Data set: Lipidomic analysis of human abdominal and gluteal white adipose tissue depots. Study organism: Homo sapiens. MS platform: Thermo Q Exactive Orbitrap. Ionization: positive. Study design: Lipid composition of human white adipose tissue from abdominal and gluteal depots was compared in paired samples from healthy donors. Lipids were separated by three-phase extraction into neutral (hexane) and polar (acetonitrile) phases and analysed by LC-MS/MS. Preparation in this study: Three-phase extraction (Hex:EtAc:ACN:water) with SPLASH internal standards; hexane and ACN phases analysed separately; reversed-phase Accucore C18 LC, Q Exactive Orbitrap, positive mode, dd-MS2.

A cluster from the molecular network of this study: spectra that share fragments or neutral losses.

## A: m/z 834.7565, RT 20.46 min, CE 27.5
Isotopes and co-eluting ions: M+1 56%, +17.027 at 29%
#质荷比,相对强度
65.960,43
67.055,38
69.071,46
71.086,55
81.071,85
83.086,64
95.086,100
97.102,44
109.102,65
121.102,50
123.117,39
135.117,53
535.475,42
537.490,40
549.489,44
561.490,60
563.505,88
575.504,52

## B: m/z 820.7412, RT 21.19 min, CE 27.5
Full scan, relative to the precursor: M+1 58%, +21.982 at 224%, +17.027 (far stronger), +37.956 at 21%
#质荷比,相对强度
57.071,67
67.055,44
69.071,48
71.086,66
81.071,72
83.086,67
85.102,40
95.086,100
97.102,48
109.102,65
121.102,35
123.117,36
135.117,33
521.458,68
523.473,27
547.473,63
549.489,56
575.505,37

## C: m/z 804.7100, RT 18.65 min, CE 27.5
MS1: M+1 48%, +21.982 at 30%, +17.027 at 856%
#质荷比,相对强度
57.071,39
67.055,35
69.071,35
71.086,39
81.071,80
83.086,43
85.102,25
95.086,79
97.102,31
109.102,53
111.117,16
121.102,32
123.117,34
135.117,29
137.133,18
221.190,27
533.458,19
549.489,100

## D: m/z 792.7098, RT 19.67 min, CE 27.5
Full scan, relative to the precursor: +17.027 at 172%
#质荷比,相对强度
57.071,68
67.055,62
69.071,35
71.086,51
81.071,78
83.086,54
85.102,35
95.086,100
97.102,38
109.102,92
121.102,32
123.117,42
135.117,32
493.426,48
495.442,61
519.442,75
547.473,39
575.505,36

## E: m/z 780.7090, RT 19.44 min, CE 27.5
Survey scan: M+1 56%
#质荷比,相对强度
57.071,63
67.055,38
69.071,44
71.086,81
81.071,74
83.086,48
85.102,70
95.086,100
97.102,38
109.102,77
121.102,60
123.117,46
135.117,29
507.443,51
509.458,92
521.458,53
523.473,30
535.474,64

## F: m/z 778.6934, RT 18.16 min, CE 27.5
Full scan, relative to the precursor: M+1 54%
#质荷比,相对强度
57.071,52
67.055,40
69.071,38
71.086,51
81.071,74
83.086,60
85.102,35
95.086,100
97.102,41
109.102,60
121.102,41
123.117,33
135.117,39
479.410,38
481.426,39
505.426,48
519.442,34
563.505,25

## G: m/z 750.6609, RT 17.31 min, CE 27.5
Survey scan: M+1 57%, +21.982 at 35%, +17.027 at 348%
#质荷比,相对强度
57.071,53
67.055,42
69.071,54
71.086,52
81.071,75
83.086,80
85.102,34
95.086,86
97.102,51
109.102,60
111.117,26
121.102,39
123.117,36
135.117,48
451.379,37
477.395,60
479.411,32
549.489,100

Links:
B = G +C5H10 (70.080)
B = D +C2H4 (28.031)
B = E +C3H4 (40.032)
C = G +C4H6 (54.049)
F = G +C2H4 (28.033)
A = E +C4H6 (54.048)

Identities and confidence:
B: triacylglycerol; TG 48:2; C51H94O6; [M+NH4]+. Sum composition; the individual chains are not resolved.
G: Level 3: TG 43:2 | C46H84O6 | [M+NH4]+. Sum composition; the individual chains are not resolved.
D: Lipid: TG 46:2 (C49H90O6, [M+NH4]+). Sum composition; the individual chains are not resolved.
E: Level 3: TG 45:1 | C48H90O6 | [M+NH4]+.
C: Likely formula C50H90O6 ([M+NH4]+, ion C50H94NO6+). Likely class: Glycerolipids.
F: triacylglycerol; TG 45:2; C48H88O6; [M+NH4]+. Sum composition; the individual chains are not resolved.
A: Lipid: TG 49:2 (C52H96O6, [M+NH4]+). Sum composition; the individual chains are not resolved.
